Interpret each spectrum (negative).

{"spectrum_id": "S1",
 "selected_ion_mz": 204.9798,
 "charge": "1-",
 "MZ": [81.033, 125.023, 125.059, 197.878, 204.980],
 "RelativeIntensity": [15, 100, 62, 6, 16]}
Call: Assigned ions: 125.023 C6H5O3-, 81.033 C5H5O-. C6H5O6S-; most likely C6H6O6S as [M-H]-. No structure assigned. Confidence 0.93. Retention 1.0 min. Collision energy 30.

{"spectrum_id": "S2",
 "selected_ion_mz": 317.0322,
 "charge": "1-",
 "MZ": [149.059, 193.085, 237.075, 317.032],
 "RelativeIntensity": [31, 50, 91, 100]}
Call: C12H13O8S-; most likely C12H14O8S as [M-H]-. No structure assigned. Confidence 0.99. Retention 1.2 min. Collision energy 30.

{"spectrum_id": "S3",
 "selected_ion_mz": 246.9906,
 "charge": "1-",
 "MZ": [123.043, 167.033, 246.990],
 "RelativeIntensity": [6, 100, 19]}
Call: Fragment formulas: 167.033 C8H7O4-, 123.043 C7H7O2-. C8H7O7S-; most likely C8H8O7S as [M-H]-. No structure assigned. Confidence 0.99. Retention 1.3 min. Collision energy 30.
Ranked candidates for C8H8O7S [M-H]-: 2-[4-hydroxy-3-(sulfooxy)phenyl]acetic acid, O=C(O)Cc1ccc(O)c(OS(=O)(=O)O)c1: 12%; vanillic acid sulfateacid lactone, COc1cc(C(=O)O)ccc1OS(=O)(=O)O: 7%; 4-methoxy-3-(sulfooxy)benzoic acid, COc1ccc(C(=O)O)cc1OS(=O)(=O)O: 5%; not listed: 76%

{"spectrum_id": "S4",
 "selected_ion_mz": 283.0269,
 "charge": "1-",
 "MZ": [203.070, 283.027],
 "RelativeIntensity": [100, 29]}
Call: C12H11O6S-; most likely C12H12O6S as [M-H]-. No structure assigned. Confidence 1.00. Retention 1.0 min. Collision energy 30.

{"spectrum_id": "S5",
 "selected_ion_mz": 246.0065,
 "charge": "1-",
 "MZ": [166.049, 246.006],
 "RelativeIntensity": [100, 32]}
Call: C8H8NO6S-; most likely C8H9NO6S as [M-H]-. No structure assigned. Likely class: Organic sulfuric acids and derivatives. Confidence 1.00. Retention 1.4 min. Collision energy 30.

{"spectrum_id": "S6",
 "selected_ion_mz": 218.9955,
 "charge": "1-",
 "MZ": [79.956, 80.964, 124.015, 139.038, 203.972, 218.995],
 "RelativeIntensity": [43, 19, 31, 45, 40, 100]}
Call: Fragment formulas: 139.038 C7H7O3-, 80.964 HO3S-. C7H7O6S-; most likely C7H8O6S as [M-H]-. No structure assigned. Likely class: Organic sulfuric acids and derivatives. Confidence 1.00. Retention 1.4 min. Collision energy 30.
Ranked candidates for C7H8O6S [M-H]-: COc1cc(OS(=O)(=O)O)ccc1O (in silico): 13%; (4-hydroxy-2-methoxyphenyl) hydrogen sulfate, COc1cc(O)ccc1OS(=O)(=O)O: 9%; 2-methylpyrogallol sulfate, COc1c(O)cccc1OS(=O)(=O)O: 6%; not listed: 72%

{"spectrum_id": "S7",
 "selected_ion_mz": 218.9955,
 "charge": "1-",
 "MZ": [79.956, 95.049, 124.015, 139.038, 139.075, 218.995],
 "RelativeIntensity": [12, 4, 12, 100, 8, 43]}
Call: Main product ions: 139.038 C7H7O3-, 95.049 C6H7O-. C7H7O6S-; most likely C7H8O6S as [M-H]-. No structure assigned. Confidence 0.99. Retention 0.9 min. Collision energy 30.
Ranked candidates for C7H8O6S [M-H]-: Methylpyrogallol sulfate 2, COc1cccc(OS(=O)(=O)O)c1O: 8%; Methylpyrogallol sulfate 1, COc1cccc(O)c1OS(=O)(=O)O: 8%; (4-hydroxy-2-methoxyphenyl) hydrogen sulfate, COc1cc(O)ccc1OS(=O)(=O)O: 4%; 2-methylpyrogallol sulfate, COc1c(O)cccc1OS(=O)(=O)O: 4%; not listed: 76%

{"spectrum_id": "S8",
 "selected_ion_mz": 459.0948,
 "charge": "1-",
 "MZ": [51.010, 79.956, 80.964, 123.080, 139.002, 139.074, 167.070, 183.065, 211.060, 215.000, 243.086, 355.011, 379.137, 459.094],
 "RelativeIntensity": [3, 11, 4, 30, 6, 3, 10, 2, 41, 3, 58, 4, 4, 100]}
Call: Peaks explained: 243.086 C11H15O6-, 211.060 C10H11O5-. C19H23O11S-; most likely C19H24O11S as [M-H]-. No structure assigned. Confidence 0.94. Retention 1.0 min. Collision energy 30.

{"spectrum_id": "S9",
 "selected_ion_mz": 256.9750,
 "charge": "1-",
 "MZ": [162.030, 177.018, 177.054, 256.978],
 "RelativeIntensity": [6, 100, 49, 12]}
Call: Composition C9H5O7S-; not identified further. Confidence 0.97. Retention 1.1 min. Collision energy 30.
Ranked candidates for C9H6O7S [M-H]-: (7-hydroxy-2-oxochromen-6-yl) hydrogen sulfate, O=c1ccc2cc(OS(=O)(=O)O)c(O)cc2o1: 13%; not listed: 87%

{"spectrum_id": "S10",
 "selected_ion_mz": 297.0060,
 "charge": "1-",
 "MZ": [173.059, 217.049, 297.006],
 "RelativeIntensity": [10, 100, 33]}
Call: C12H9O7S-; most likely C12H10O7S as [M-H]-. No structure assigned. Confidence 0.99. Retention 0.9 min. Collision energy 30.

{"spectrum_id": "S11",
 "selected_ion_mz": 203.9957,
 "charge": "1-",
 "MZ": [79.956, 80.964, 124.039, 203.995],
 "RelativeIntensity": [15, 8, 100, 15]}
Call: Peaks explained: 124.039 C6H6NO2-, 80.964 HO3S-. C6H6NO5S-; most likely C6H7NO5S as [M-H]-. No structure assigned. Confidence 1.00. Retention 1.2 min. Collision energy 30.
Ranked candidates for C6H7NO5S [M-H]-: (3-amino-5-hydroxyphenyl) hydrogen sulfate, Nc1cc(O)cc(OS(=O)(=O)O)c1: 10%; not listed: 90%

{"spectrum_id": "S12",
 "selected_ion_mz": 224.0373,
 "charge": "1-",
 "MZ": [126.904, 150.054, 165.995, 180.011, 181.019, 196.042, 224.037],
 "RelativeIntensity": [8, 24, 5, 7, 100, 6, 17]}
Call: Peaks explained: 180.011 C8H6NO2S-, 150.054 C8H8NO2-. Formula C10H11NO3S ([M-H]-), rings plus double bonds: 6. No structure assigned. Retention 1.3 min. Collision energy 30.

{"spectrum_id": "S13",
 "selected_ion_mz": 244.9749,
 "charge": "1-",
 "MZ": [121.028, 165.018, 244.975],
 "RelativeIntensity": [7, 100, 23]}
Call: Main product ions: 165.018 C8H5O4-, 121.028 C7H5O2-. C8H5O7S-; most likely C8H6O7S as [M-H]-. No structure assigned. Confidence 1.00. Retention 1.1 min. Collision energy 30.
Ranked candidates for C8H6O7S [M-H]-: 3-sulfooxycarbonylbenzoic acid, O=C(O)c1cccc(C(=O)OS(=O)(=O)O)c1: 6%; O=Cc1cc(OS(=O)(=O)O)cc(C(=O)O)c1 (in silico): 4%; 4-sulfooxycarbonylbenzoic acid, O=C(O)c1ccc(C(=O)OS(=O)(=O)O)cc1: 3%; O=Cc1ccc(OS(=O)(=O)O)c(C(=O)O)c1 (in silico): 3%; not listed: 84%

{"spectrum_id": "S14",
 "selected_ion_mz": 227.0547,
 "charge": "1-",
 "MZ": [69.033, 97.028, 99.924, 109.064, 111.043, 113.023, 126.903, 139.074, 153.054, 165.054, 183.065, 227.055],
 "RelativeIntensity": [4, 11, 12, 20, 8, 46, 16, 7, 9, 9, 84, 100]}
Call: Fragments: 183.065 C9H11O4-, 113.023 C5H5O3-, 109.064 C7H9O-. Composition C10H11O6-; not identified further. Confidence 0.98. Retention 1.3 min. Collision energy 30.

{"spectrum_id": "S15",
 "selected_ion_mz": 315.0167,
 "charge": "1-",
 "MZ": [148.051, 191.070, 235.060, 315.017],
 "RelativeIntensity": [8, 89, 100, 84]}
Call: Assigned ions: 235.060 C12H11O5-, 191.070 C11H11O3-. C12H11O8S-; most likely C12H12O8S as [M-H]-. No structure assigned. Confidence 0.99. Retention 1.0 min. Collision energy 30.

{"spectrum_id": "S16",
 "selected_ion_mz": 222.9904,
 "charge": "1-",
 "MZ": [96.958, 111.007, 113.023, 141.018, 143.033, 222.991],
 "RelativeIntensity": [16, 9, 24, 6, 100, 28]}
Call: Peaks explained: 143.033 C6H7O4-, 113.023 C5H5O3-, 96.958 HO4S-. Best ion formula, uncertain: C6H7O7S-. Confidence 0.64. Retention 1.2 min. Collision energy 30.

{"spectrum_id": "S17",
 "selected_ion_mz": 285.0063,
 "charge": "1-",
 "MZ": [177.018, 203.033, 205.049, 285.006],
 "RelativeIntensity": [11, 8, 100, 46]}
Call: Main product ions: 205.049 C11H9O4-, 203.033 C11H7O4-, 177.018 C9H5O4-. C11H9O7S-; most likely C11H10O7S as [M-H]-. No structure assigned. Confidence 0.98. Retention 1.3 min. Collision energy 30.

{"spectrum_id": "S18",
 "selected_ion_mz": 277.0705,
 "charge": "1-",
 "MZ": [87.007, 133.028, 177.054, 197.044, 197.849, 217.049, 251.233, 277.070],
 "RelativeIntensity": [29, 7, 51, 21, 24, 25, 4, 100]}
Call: Composition C14H13O6-; not identified further. Confidence 0.99. Retention 1.2 min. Collision energy 30.

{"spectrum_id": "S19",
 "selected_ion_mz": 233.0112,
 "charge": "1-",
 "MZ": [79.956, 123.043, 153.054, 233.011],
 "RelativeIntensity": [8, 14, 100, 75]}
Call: C8H9O6S-; most likely C8H10O6S as [M-H]-. No structure assigned. Likely class: Organic sulfuric acids and derivatives. Confidence 0.99. Retention 1.3 min. Collision energy 30.
Ranked candidates for C8H10O6S [M-H]-: Hydroxy Tyrosol 4-Sulfate, O=S(=O)(O)Oc1ccc(CCO)cc1O: 9%; Hydroxytyrosol 3'-sulfate, O=S(=O)(O)Oc1cc(CCO)ccc1O: 6%; not listed: 85%

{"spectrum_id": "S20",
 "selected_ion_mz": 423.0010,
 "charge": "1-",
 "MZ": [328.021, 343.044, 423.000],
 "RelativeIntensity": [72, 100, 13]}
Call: C17H11O11S-; most likely C17H12O11S as [M-H]-. No structure assigned. Confidence 0.99. Retention 0.9 min. Collision energy 30.

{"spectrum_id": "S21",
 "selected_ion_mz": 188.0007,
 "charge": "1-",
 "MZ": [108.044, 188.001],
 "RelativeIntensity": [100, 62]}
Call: C6H6NO4S-; most likely C6H7NO4S as [M-H]-. No structure assigned. Confidence 1.00. Retention 1.4 min. Collision energy 30.
Ranked candidates for C6H7NO4S [M-H]-: (3-aminophenyl) hydrogen sulfate, Nc1cccc(OS(=O)(=O)O)c1: 6%; Cc1ccc(OS(=O)(=O)O)cn1 (in silico): 4%; 4-aminophenyl hydrogen sulfate, Nc1ccc(OS(=O)(=O)O)cc1: 4%; not listed: 86%

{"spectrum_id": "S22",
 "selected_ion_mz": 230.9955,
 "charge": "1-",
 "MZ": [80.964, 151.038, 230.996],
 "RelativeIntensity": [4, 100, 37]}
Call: Peaks explained: 151.038 C8H7O3-, 80.964 HO3S-. C8H7O6S-; most likely C8H8O6S as [M-H]-. No structure assigned. Confidence 0.98. Retention 1.1 min. Collision energy 30.
Ranked candidates for C8H8O6S [M-H]-: 2-[4-(sulfooxy)phenyl]acetic acid, O=C(O)Cc1ccc(OS(=O)(=O)O)cc1: 19%; 3-Hydroxyphenylaceitic acid sulfate, O=C(O)Cc1cccc(OS(=O)(=O)O)c1: 4%; not listed: 77%

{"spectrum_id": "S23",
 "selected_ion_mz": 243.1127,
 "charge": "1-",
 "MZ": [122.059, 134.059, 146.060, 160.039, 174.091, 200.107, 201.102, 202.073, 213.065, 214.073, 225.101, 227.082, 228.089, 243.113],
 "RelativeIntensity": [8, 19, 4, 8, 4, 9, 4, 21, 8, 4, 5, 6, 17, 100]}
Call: Main product ions: 225.101 C14H13N2O-, 213.065 C12H9N2O2-, 160.039 C9H6NO2-, 146.060 C9H8NO-, 134.059 C8H8NO-, 122.059 C7H8NO-. Composition C14H15N2O2-; not identified further. Confidence 0.99. Retention 1.1 min. Collision energy 30.

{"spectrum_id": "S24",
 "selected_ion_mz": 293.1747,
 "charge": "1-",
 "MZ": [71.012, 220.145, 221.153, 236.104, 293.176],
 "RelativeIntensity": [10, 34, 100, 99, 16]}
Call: Composition C17H25O4-; not identified further. Confidence 1.00. Retention 1.2 min. Collision energy 30.

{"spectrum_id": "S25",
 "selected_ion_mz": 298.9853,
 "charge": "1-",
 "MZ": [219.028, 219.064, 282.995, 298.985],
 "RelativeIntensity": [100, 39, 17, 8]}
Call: C11H7O8S-; most likely C11H8O8S as [M-H]-. No structure assigned. Confidence 0.99. Retention 1.1 min. Collision energy 30.

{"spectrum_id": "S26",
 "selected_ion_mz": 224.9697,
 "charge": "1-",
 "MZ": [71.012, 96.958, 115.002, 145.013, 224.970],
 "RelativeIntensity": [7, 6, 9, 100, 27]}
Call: Assigned ions: 145.013 C5H5O5-, 115.002 C4H3O4-, 71.012 C3H3O2-. C5H5O8S-; most likely C5H6O8S as [M-H]-. No structure assigned. Confidence 0.84. Retention 1.1 min. Collision energy 30.
Ranked candidates for C5H6O8S [M-H]-: O=C1OC(CO)C(O)=C1OS(=O)(=O)O (in silico): 11%; O=C1OC(CO)C(OS(=O)(=O)O)=C1O (in silico): 6%; not listed: 83%

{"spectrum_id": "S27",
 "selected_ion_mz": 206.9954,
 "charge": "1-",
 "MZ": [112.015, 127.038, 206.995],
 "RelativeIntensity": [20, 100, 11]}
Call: Composition C6H7O6S-; not identified further. This ion alone may not settle the call. Confidence 0.95. Retention 1.0 min. Collision energy 30.

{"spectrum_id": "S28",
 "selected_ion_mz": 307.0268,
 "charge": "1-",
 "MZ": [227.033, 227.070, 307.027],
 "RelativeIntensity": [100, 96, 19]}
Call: Fragment formulas: 227.070 C14H11O3-, 227.033 C13H7O4-. C14H11O6S-; most likely C14H12O6S as [M-H]-. No structure assigned. Confidence 0.99. Retention 1.0 min. Collision energy 30.
Ranked candidates for C14H12O6S [M-H]-: Sulisobenzone, COc1cc(O)c(C(=O)c2ccccc2)cc1S(=O)(=O)O: 8%; COc1ccc(C(=O)c2ccc(OS(=O)(=O)O)cc2)cc1 (in silico): 7%; Resveratrol 3-sulfate, O=S(=O)(O)Oc1cc(O)cc(C=Cc2ccc(O)cc2)c1: 4%; not listed: 81%

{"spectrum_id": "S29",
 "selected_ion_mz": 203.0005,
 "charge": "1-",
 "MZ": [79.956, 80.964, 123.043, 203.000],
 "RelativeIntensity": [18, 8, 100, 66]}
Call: Fragments: 123.043 C7H7O2-, 80.964 HO3S-. C7H7O5S-; most likely C7H8O5S as [M-H]-. No structure assigned. Confidence 1.00. Retention 1.0 min. Collision energy 30.

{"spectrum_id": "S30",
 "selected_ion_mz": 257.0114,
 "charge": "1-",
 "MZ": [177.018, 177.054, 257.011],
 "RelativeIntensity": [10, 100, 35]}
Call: C10H9O6S-; most likely C10H10O6S as [M-H]-. No structure assigned. Confidence 0.99. Retention 0.9 min. Collision energy 30.

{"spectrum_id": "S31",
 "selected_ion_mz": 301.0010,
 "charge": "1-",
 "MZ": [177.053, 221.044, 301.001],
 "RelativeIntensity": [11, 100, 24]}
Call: C11H9O8S-; most likely C11H10O8S as [M-H]-. No structure assigned. Confidence 0.77. Retention 0.9 min. Collision energy 30.

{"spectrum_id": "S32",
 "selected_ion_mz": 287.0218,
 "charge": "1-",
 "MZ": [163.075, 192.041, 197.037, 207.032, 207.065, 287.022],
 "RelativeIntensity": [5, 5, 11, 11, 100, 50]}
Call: Peaks explained: 207.065 C11H11O4-, 163.075 C10H11O2-. C11H11O7S-; most likely C11H12O7S as [M-H]-. No structure assigned. Confidence 0.96. Retention 1.0 min. Collision energy 30.
Ranked candidates for C11H12O7S [M-H]-: O=C1CCC(Cc2ccc(OS(=O)(=O)O)c(O)c2)O1: 21%; O=C1CCC(Cc2ccc(O)c(OS(=O)(=O)O)c2)O1: 12%; not listed: 67%

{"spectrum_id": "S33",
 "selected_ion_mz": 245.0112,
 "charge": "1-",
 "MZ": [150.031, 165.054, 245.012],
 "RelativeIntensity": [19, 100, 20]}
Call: C9H9O6S-; most likely C9H10O6S as [M-H]-. No structure assigned. Confidence 1.00. Retention 1.1 min. Collision energy 30.
Ranked candidates for C9H10O6S [M-H]-: Paeonol sulfate, COc1ccc(C(C)=O)c(OS(=O)(=O)O)c1: 12%; not listed: 88%

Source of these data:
Sample origin: Homo sapiens
Mass spectrometer: Thermo Q Exactive Plus Orbitrap
Method: HILIC, negative mode
Material: jejunum lumen supernatant
Time: time point 12
Sample: factor: Time point 12
Data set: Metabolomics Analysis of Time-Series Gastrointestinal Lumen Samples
